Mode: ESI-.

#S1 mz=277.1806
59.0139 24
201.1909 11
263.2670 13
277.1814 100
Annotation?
Ion formula C17H25O3-; adduct and structure open. Confidence 0.93. Elutes at 1496 s. Collision energy 30.

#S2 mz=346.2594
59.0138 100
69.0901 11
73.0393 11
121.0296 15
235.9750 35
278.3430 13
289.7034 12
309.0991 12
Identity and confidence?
Peaks explained: 121.0296 C7H5O2-, 59.0138 C2H3O2-. Ion formula C18H36NO5-; adduct and structure open. Confidence 0.98. Elutes at 1496 s. Collision energy 30.
Possible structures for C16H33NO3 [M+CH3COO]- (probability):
- Lauryl diethanolamide, CCCCCCCCCCCC(=O)N(CCO)CCO: 28%
- N-[2-(2-hydroxyethoxy)ethyl]dodecanamide, CCCCCCCCCCCC(=O)NCCOCCO: 4%
- not listed: 68%

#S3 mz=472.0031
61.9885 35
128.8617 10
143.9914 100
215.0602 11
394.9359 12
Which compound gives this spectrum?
Not annotated. Elutes at 1496 s. Collision energy 30.

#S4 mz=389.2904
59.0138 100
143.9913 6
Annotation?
Ion formula C21H41O6-; adduct and structure open. Confidence 0.97. Elutes at 1496 s. Collision energy 30.

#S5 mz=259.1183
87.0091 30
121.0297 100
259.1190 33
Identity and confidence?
Assigned ions: 121.0297 C7H5O2-, 87.0091 C3H3O3-. Ion formula C12H19O6-; adduct and structure open. Confidence 0.94. Elutes at 1497 s. Collision energy 30.

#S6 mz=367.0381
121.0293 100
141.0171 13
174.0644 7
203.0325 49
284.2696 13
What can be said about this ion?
Not annotated. Elutes at 1500 s. Collision energy 30.

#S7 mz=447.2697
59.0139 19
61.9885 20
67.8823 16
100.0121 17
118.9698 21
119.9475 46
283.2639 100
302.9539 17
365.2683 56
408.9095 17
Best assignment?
Not annotated. Elutes at 1501 s. Collision energy 30.

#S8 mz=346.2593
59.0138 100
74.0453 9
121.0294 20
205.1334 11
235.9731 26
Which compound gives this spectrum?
Fragments: 121.0294 C7H5O2-, 59.0138 C2H3O2-. Ion formula C18H36NO5-; adduct and structure open. Confidence 0.98. Elutes at 1501 s. Collision energy 30.
Possible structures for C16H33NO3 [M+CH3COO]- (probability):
- Lauryl diethanolamide, CCCCCCCCCCCC(=O)N(CCO)CCO: 28%
- N-[2-(2-hydroxyethoxy)ethyl]dodecanamide, CCCCCCCCCCCC(=O)NCCOCCO: 4%
- not listed: 68%

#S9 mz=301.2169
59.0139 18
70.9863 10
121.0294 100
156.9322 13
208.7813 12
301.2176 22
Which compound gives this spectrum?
Peaks explained: 121.0294 C7H5O2-, 59.0139 C2H3O2-. Ion formula C20H29O2-; adduct and structure open. Confidence 0.99. Elutes at 1502 s. Collision energy 30.

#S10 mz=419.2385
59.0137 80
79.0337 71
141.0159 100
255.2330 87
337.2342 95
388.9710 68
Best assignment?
Unassigned. Elutes at 1503 s. Collision energy 30.

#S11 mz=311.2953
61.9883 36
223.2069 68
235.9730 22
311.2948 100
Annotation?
Ion formula C20H39O2-; adduct and structure open. Confidence 0.95. Elutes at 1504 s. Collision energy 30.

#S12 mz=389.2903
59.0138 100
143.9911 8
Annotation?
Ion formula C21H41O6-; adduct and structure open. Confidence 0.97. Elutes at 1505 s. Collision energy 30.

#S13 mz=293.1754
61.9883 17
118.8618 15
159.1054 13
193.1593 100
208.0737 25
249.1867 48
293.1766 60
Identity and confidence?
Main product ions: 249.1867 C16H25O2-, 193.1593 C13H21O-. Ion formula C17H25O4-; adduct and structure open. Confidence 0.99. Elutes at 1505 s. Collision energy 30.

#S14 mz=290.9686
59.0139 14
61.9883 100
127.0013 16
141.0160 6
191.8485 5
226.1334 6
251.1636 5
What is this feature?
Unassigned. Elutes at 1506 s. Collision energy 30.

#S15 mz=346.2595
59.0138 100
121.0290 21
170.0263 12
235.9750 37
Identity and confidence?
Fragment formulas: 121.0290 C7H5O2-, 59.0138 C2H3O2-. Ion formula C18H36NO5-; adduct and structure open. Confidence 0.98. Elutes at 1507 s. Collision energy 30.
Possible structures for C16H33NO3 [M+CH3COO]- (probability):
- Lauryl diethanolamide, CCCCCCCCCCCC(=O)N(CCO)CCO: 28%
- N-[2-(2-hydroxyethoxy)ethyl]dodecanamide, CCCCCCCCCCCC(=O)NCCOCCO: 4%
- not listed: 68%

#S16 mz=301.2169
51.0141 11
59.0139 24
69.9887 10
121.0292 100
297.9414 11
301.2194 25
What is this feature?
Fragments: 121.0292 C7H5O2-, 59.0139 C2H3O2-. Ion formula C20H29O2-; adduct and structure open. Confidence 0.96. Elutes at 1511 s. Collision energy 30.

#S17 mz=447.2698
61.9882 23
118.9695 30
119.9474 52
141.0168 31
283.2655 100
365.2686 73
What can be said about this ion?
No confident match or formula. Elutes at 1513 s. Collision energy 30.

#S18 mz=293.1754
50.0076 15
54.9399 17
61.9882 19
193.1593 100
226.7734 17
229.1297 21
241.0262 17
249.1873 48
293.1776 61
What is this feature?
Not annotated. Elutes at 1516 s. Collision energy 30.

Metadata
Organism: Caenorhabditis elegans
Acquired on: Thermo Orbitrap ID-X Tribrid
Preparation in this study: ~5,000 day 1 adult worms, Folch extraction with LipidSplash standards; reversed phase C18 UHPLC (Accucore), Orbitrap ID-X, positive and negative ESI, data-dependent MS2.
This injection: genotype: wild type; method: negative mode lipidomics, C18; time: day 1 adult; material: whole worms (day 1 adults); medium: NGM plates with OP50, 51 mM NaCl
Dataset: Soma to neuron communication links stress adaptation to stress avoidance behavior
